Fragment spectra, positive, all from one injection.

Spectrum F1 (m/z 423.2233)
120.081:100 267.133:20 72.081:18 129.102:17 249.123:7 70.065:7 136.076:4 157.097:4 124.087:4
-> C20H31N4O6+; most likely C20H30N4O6 as [M+H]+. No structure assigned. Retention 227 s.
Annotated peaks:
  70.065 C4H8N+
  72.081 C4H10N+
  120.081 C8H10N+
  124.087 C6H10N3+
  129.102 C6H13N2O+
  136.076 C8H10NO+
  157.097 C7H13N2O2+
  249.123 C13H17N2O3+
  267.133 C13H19N2O4+
Chance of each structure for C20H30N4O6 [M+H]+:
  CC(C)C(NC(=O)CN)C(=O)NC(Cc1ccccc1)C(=O)NC(C(=O)O)C(C)O (in silico): 17%
  none of these: 83%

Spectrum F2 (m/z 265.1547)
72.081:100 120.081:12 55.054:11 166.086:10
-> Ion formula C14H21N2O3+; adduct and structure open. Likely class: Carboxylic acids and derivatives. Possibly formed in the source. Retention 218 s.
Annotated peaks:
  55.054 C4H7+
  72.081 C4H10N+
  120.081 C8H10N+
  166.086 C9H12NO2+

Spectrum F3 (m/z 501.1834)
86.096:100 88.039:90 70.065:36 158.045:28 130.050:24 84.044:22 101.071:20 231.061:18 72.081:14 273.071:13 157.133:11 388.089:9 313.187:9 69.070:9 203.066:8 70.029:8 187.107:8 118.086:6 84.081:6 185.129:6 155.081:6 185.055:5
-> Ion formula C20H29N4O11+; adduct and structure open. Another ion of the same compound would help confirm this. Retention 221 s.
Annotated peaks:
  69.070 C5H9+
  70.029 C3H4NO+
  70.065 C4H8N+
  72.081 C4H10N+
  84.044 C4H6NO+
  84.081 C5H10N+
  86.096 C5H12N+
  88.039 C3H6NO2+
  101.071 C4H9N2O+
  118.086 C5H12NO2+
  130.050 C5H8NO3+
  155.081 C7H11N2O2+
  157.133 C8H17N2O+
  158.045 C6H8NO4+
  185.055 C7H9N2O4+
  185.129 C9H17N2O2+
  187.107 C8H15N2O3+
  203.066 C7H11N2O5+
  231.061 C8H11N2O6+
  273.071 C10H13N2O7+
  313.187 C14H25N4O4+
  388.089 C15H18NO11+

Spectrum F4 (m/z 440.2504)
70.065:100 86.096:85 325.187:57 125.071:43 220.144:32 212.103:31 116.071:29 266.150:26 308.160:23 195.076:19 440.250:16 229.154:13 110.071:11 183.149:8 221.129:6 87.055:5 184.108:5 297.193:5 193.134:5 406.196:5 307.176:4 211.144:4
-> C20H34N5O6+; most likely C20H33N5O6 as [M+H]+. No structure assigned. Retention 225 s.
Annotated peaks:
  70.065 C4H8N+
  86.096 C5H12N+
  87.055 C3H7N2O+
  110.071 C5H8N3+
  116.071 C5H10NO2+
  125.071 C6H9N2O+
  183.149 C10H19N2O+
  184.108 C8H14N3O2+
  193.134 C11H17N2O+
  195.076 C9H11N2O3+
  211.144 C11H19N2O2+
  212.103 C9H14N3O3+
  220.144 C12H18N3O+
  221.129 C12H17N2O2+
  229.154 C11H21N2O3+
  266.150 C13H20N3O3+
  297.193 C14H25N4O3+
  307.176 C15H23N4O3+
  308.160 C15H22N3O4+
  325.187 C15H25N4O4+
  440.250 C20H34N5O6+ precursor
Chance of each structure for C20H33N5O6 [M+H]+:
  CC(C)CC(NC(=O)C1CCCN1C(=O)C(N)CC(N)=O)C(=O)N1CCCC1C(=O)O (in silico): 7%
  CCC(C)C(NC(=O)C1CCCN1C(=O)C(N)CC(N)=O)C(=O)N1CCCC1C(=O)O (in silico): 4%
  none of these: 89%

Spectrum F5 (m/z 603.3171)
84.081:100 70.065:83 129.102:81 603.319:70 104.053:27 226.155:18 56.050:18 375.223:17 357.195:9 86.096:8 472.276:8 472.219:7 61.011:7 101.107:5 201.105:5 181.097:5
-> C26H47N6O8S+; most likely C26H46N6O8S as [M+H]+. No structure assigned. Retention 210 s.
Annotated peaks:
  56.050 C3H6N+
  61.011 C2H5S+
  70.065 C4H8N+
  84.081 C5H10N+
  86.096 C5H12N+
  101.107 C5H13N2+
  104.053 C4H10NS+
  129.102 C6H13N2O+
  181.097 C9H13N2O2+
  201.105 C9H17N2OS+
  226.155 C11H20N3O2+
  603.319 C26H47N6O8S+ precursor

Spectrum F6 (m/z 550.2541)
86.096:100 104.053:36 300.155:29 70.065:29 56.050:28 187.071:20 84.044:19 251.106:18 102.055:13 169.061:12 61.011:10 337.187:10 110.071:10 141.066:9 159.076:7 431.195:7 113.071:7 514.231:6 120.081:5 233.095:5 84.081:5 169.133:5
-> C22H40N5O9S+; most likely C22H39N5O9S as [M+H]+. No structure assigned. Retention 227 s.
Annotated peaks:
  56.050 C3H6N+
  61.011 C2H5S+
  70.065 C4H8N+
  84.044 C4H6NO+
  84.081 C5H10N+
  86.096 C5H12N+
  102.055 C4H8NO2+
  104.053 C4H10NS+
  110.071 C5H8N3+
  113.071 C5H9N2O+
  120.081 C8H10N+
  141.066 C6H9N2O2+
  159.076 C6H11N2O3+
  169.061 C7H9N2O3+
  169.133 C9H17N2O+
  187.071 C7H11N2O4+
  300.155 C13H22N3O5+
  431.195 C18H31N4O6S+
  514.231 C22H36N5O7S+
Chance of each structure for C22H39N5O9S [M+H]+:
  CSCCC(NC(=O)C(CC(C)C)NC(=O)CNC(=O)C(N)CCC(=O)O)C(=O)NC(C(=O)O)C(C)O (in silico): 12%
  none of these: 88%

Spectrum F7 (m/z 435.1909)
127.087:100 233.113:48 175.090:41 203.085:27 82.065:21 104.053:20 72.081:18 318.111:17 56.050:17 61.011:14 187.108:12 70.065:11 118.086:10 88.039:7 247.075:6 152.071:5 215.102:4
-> C17H31N4O7S+; most likely C17H30N4O7S as [M+H]+. No structure assigned. Likely class: Polypeptides. Retention 215 s.
Annotated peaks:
  56.050 C3H6N+
  61.011 C2H5S+
  70.065 C4H8N+
  72.081 C4H10N+
  82.065 C5H8N+
  88.039 C3H6NO2+
  104.053 C4H10NS+
  118.086 C5H12NO2+
  127.087 C6H11N2O+
  152.071 C8H10NO2+
  175.090 C7H15N2OS+
  187.108 C8H15N2O3+
  215.102 C9H15N2O4+
  233.113 C9H17N2O5+
  247.075 C9H15N2O4S+
  318.111 C12H20N3O5S+
Chance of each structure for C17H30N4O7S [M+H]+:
  CSCCC(NC(=O)C(C)N)C(=O)NC(CC(=O)O)C(=O)NC(C(=O)O)C(C)C (in silico): 15%
  none of these: 85%

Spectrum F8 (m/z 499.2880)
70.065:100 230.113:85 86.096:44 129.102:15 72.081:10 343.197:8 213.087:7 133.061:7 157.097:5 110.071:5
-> C22H39N6O7+; most likely C22H38N6O7 as [M+H]+. No structure assigned. Retention 227 s.
Annotated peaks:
  70.065 C4H8N+
  72.081 C4H10N+
  86.096 C5H12N+
  110.071 C5H8N3+
  129.102 C6H13N2O+
  133.061 C4H9N2O3+
  157.097 C7H13N2O2+
  213.087 C9H13N2O4+
  230.113 C9H16N3O4+
  343.197 C15H27N4O5+

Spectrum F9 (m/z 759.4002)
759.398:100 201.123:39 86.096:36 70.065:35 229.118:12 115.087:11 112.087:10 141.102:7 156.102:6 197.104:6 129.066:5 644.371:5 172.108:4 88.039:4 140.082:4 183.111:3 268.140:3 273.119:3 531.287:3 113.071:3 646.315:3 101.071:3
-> C31H55N10O12+; most likely C31H54N10O12 as [M+H]+. No structure assigned. Retention 221 s.
Annotated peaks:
  70.065 C4H8N+
  86.096 C5H12N+
  88.039 C3H6NO2+
  101.071 C4H9N2O+
  112.087 C5H10N3+
  113.071 C5H9N2O+
  115.087 C5H11N2O+
  129.066 C5H9N2O2+
  140.082 C6H10N3O+
  141.102 C7H13N2O+
  156.102 C8H14NO2+
  172.108 C7H14N3O2+
  197.104 C8H13N4O2+
  201.123 C9H17N2O3+
  229.118 C10H17N2O4+
  644.371 C27H50N9O9+
  646.315 C25H44N9O11+
  759.398 C31H55N10O12+ precursor

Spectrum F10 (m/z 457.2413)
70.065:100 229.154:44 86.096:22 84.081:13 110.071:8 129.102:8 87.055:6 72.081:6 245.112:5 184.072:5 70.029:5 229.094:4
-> Ion formula C19H33N6O7+; adduct and structure open. Retention 213 s.
Annotated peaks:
  70.029 C3H4NO+
  70.065 C4H8N+
  72.081 C4H10N+
  84.081 C5H10N+
  86.096 C5H12N+
  87.055 C3H7N2O+
  110.071 C5H8N3+
  129.102 C6H13N2O+
  184.072 C7H10N3O3+
  229.094 C8H13N4O4+
  229.154 C11H21N2O3+
  245.112 C10H17N2O5+

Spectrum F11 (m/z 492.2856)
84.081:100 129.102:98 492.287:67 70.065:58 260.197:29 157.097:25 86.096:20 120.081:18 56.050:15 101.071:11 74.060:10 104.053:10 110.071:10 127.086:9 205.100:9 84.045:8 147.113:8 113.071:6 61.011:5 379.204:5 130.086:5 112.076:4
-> C21H42N5O6S+; most likely C21H41N5O6S as [M+H]+. No structure assigned. Retention 214 s.
Annotated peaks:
  56.050 C3H6N+
  61.011 C2H5S+
  70.065 C4H8N+
  74.060 C3H8NO+
  84.045 C4H6NO+
  84.081 C5H10N+
  86.096 C5H12N+
  101.071 C4H9N2O+
  104.053 C4H10NS+
  110.071 C5H8N3+
  112.076 C6H10NO+
  113.071 C5H9N2O+
  120.081 C8H10N+
  127.086 C6H11N2O+
  129.102 C6H13N2O+
  130.086 C6H12NO2+
  147.113 C6H15N2O2+
  157.097 C7H13N2O2+
  260.197 C12H26N3O3+
  379.204 C20H31N2O3S+
  492.287 C21H42N5O6S+ precursor
Chance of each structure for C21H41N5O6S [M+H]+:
  CSCCC(NC(=O)C(N)C(C)O)C(=O)NC(CCCCN)C(=O)NC(CC(C)C)C(=O)O (in silico): 7%
  CCC(C)C(NC(=O)C(CCCCN)NC(=O)C(CCSC)NC(=O)C(N)C(C)O)C(=O)O (in silico): 3%
  none of these: 90%

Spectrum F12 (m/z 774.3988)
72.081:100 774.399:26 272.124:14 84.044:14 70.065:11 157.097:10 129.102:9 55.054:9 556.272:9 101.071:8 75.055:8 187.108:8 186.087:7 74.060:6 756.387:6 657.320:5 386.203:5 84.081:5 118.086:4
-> C32H56N9O13+; most likely C32H55N9O13 as [M+H]+. No structure assigned. Retention 216 s.
Annotated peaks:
  55.054 C4H7+
  70.065 C4H8N+
  72.081 C4H10N+
  74.060 C3H8NO+
  75.055 C2H7N2O+
  84.044 C4H6NO+
  84.081 C5H10N+
  101.071 C4H9N2O+
  118.086 C5H12NO2+
  129.102 C6H13N2O+
  157.097 C7H13N2O2+
  186.087 C7H12N3O3+
  187.108 C8H15N2O3+
  272.124 C11H18N3O5+
  756.387 C32H54N9O12+
  774.399 C32H56N9O13+ precursor

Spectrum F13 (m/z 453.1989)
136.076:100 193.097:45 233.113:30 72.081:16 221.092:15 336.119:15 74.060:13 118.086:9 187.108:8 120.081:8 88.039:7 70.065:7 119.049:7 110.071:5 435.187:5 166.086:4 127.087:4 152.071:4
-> C20H29N4O8+; most likely C20H28N4O8 as [M+H]+. No structure assigned. Retention 211 s.
Annotated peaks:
  70.065 C4H8N+
  72.081 C4H10N+
  74.060 C3H8NO+
  88.039 C3H6NO2+
  110.071 C5H8N3+
  118.086 C5H12NO2+
  119.049 C8H7O+
  120.081 C8H10N+
  127.087 C6H11N2O+
  136.076 C8H10NO+
  152.071 C8H10NO2+
  166.086 C9H12NO2+
  187.108 C8H15N2O3+
  193.097 C10H13N2O2+
  221.092 C11H13N2O3+
  233.113 C9H17N2O5+
  336.119 C15H18N3O6+
  435.187 C20H27N4O7+
Chance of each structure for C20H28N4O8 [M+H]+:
  CC(C)C(NC(=O)C(CC(=O)O)NC(=O)C(Cc1ccc(O)cc1)NC(=O)CN)C(=O)O (in silico): 15%
  none of these: 85%

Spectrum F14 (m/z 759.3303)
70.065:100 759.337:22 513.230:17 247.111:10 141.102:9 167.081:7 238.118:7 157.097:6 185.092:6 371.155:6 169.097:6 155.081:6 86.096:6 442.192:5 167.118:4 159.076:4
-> Precursor ion composition C33H51N4O16+; no structure assigned. Retention 215 s.
Annotated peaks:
  70.065 C4H8N+
  86.096 C5H12N+
  141.102 C7H13N2O+
  155.081 C7H11N2O2+
  157.097 C7H13N2O2+
  159.076 C6H11N2O3+
  167.081 C8H11N2O2+
  167.118 C9H15N2O+
  169.097 C8H13N2O2+
  185.092 C8H13N2O3+
  238.118 C11H16N3O3+
  442.192 C17H32NO12+
  513.230 C20H37N2O13+
  759.337 C33H51N4O16+ precursor

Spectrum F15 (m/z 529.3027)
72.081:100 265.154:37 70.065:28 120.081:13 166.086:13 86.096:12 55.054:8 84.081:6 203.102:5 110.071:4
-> Ion formula C28H41N4O6+; adduct and structure open. Likely class: Carboxylic acids and derivatives. Retention 219 s.
Annotated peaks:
  55.054 C4H7+
  70.065 C4H8N+
  72.081 C4H10N+
  84.081 C5H10N+
  86.096 C5H12N+
  110.071 C5H8N3+
  120.081 C8H10N+
  166.086 C9H12NO2+
  203.102 C8H15N2O4+
  265.154 C14H21N2O3+
Chance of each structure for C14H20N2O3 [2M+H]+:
  Valylphenylalanine, CC(C)C(N)C(=O)NC(Cc1ccccc1)C(=O)O: 30%
  none of these: 70%

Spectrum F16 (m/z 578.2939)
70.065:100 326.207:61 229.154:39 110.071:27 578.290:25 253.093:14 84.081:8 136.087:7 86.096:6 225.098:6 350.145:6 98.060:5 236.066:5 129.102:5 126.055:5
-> C26H40N7O8+; most likely C26H39N7O8 as [M+H]+. No structure assigned. Retention 213 s.
Annotated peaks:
  70.065 C4H8N+
  84.081 C5H10N+
  86.096 C5H12N+
  98.060 C5H8NO+
  110.071 C5H8N3+
  126.055 C6H8NO2+
  129.102 C6H13N2O+
  136.087 C7H10N3+
  229.154 C11H21N2O3+
  236.066 C10H10N3O4+
  350.145 C15H20N5O5+
  578.290 C26H40N7O8+ precursor
Chance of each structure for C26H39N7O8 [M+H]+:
  CC(C)CC(NC(=O)C1CCCN1C(=O)C1CCCN1C(=O)C(Cc1cnc[nH]1)NC(=O)C(N)CC(=O)O)C(=O)O (in silico): 6%
  CCC(C)C(NC(=O)C1CCCN1C(=O)C1CCCN1C(=O)C(Cc1cnc[nH]1)NC(=O)C(N)CC(=O)O)C(=O)O (in silico): 5%
  none of these: 89%

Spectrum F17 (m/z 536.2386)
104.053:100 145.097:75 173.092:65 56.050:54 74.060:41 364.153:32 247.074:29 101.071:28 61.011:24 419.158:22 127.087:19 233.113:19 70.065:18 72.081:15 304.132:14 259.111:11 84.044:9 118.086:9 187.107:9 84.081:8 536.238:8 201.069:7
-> C21H38N5O9S+; most likely C21H37N5O9S as [M+H]+. No structure assigned. Retention 220 s.
Annotated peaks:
  56.050 C3H6N+
  61.011 C2H5S+
  70.065 C4H8N+
  72.081 C4H10N+
  74.060 C3H8NO+
  84.044 C4H6NO+
  84.081 C5H10N+
  101.071 C4H9N2O+
  104.053 C4H10NS+
  118.086 C5H12NO2+
  127.087 C6H11N2O+
  145.097 C6H13N2O2+
  173.092 C7H13N2O3+
  187.107 C8H15N2O3+
  233.113 C9H17N2O5+
  304.132 C12H22N3O4S+
  364.153 C14H26N3O6S+
  419.158 C16H27N4O7S+
  536.238 C21H38N5O9S+ precursor
Chance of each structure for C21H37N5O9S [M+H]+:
  CSCCC(NC(=O)C(C)NC(=O)C(N)C(C)O)C(=O)NC(CC(=O)O)C(=O)NC(C(=O)O)C(C)C (in silico): 15%
  none of these: 85%

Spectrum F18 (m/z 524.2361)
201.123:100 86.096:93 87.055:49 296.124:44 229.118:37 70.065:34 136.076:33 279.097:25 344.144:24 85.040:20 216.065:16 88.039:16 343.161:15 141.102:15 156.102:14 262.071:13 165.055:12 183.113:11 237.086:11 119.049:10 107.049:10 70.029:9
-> C23H34N5O9+; most likely C23H33N5O9 as [M+H]+. No structure assigned. Likely class: Polypeptides. Retention 219 s.
Annotated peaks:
  70.029 C3H4NO+
  70.065 C4H8N+
  85.040 C3H5N2O+
  86.096 C5H12N+
  87.055 C3H7N2O+
  88.039 C3H6NO2+
  107.049 C7H7O+
  119.049 C8H7O+
  136.076 C8H10NO+
  141.102 C7H13N2O+
  156.102 C8H14NO2+
  165.055 C9H9O3+
  183.113 C9H15N2O2+
  201.123 C9H17N2O3+
  216.065 C12H10NO3+
  229.118 C10H17N2O4+
  237.086 C11H13N2O4+
  262.071 C13H12NO5+
  279.097 C13H15N2O5+
  296.124 C13H18N3O5+
  343.161 C14H23N4O6+
  344.144 C14H22N3O7+
Chance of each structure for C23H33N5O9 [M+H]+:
  CC(C)CC(NC(=O)C(N)CC(=O)O)C(=O)NC(CC(N)=O)C(=O)NC(Cc1ccc(O)cc1)C(=O)O (in silico): 11%
  CCC(C)C(NC(=O)C(N)CC(=O)O)C(=O)NC(CC(N)=O)C(=O)NC(Cc1ccc(O)cc1)C(=O)O (in silico): 5%
  none of these: 84%

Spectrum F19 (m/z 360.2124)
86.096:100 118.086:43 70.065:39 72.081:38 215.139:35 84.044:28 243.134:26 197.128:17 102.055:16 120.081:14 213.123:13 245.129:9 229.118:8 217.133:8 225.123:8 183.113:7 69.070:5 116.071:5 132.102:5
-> C16H30N3O6+; most likely C16H29N3O6 as [M+H]+. No structure assigned. Retention 224 s.
Annotated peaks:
  69.070 C5H9+
  70.065 C4H8N+
  72.081 C4H10N+
  84.044 C4H6NO+
  86.096 C5H12N+
  102.055 C4H8NO2+
  116.071 C5H10NO2+
  118.086 C5H12NO2+
  120.081 C8H10N+
  132.102 C6H14NO2+
  183.113 C9H15N2O2+
  197.128 C10H17N2O2+
  213.123 C10H17N2O3+
  215.139 C10H19N2O3+
  217.133 C13H17N2O+
  225.123 C11H17N2O3+
  229.118 C10H17N2O4+
  243.134 C11H19N2O4+
  245.129 C14H17N2O2+
Chance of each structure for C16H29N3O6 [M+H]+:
  Ile-Glu-Val, CCC(C)C(N)C(=O)NC(CCC(=O)O)C(=O)NC(C(=O)O)C(C)C: 43%
  Leu-Glu-Val, CC(C)CC(N)C(=O)NC(CCC(=O)O)C(=O)NC(C(=O)O)C(C)C: 9%
  none of these: 48%

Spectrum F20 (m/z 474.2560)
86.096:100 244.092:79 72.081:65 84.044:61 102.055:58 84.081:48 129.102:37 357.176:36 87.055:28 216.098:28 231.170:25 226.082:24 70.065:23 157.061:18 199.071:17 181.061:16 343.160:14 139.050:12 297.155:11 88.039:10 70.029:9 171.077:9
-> C20H36N5O8+; most likely C20H35N5O8 as [M+H]+. No structure assigned. Retention 225 s.
Annotated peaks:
  70.029 C3H4NO+
  70.065 C4H8N+
  72.081 C4H10N+
  84.044 C4H6NO+
  84.081 C5H10N+
  86.096 C5H12N+
  87.055 C3H7N2O+
  88.039 C3H6NO2+
  102.055 C4H8NO2+
  129.102 C6H13N2O+
  139.050 C6H7N2O2+
  157.061 C6H9N2O3+
  171.077 C7H11N2O3+
  181.061 C8H9N2O3+
  199.071 C8H11N2O4+
  216.098 C8H14N3O4+
  226.082 C9H12N3O4+
  231.170 C11H23N2O3+
  244.092 C9H14N3O5+
  343.160 C14H23N4O6+
  357.176 C15H25N4O6+
Chance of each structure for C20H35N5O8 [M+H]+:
  CC(C)CC(NC(=O)C(CCC(=O)O)NC(=O)C(N)CC(N)=O)C(=O)NC(C(=O)O)C(C)C (in silico): 10%
  CCC(C)C(NC(=O)C(CCC(=O)O)NC(=O)C(N)CC(N)=O)C(=O)NC(C(=O)O)C(C)C (in silico): 3%
  none of these: 87%

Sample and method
Organism or sample type: Homo sapiens
Instrument: Q Exactive
Clinical group: cystic fibrosis
Treatment: before Trikafta
Study: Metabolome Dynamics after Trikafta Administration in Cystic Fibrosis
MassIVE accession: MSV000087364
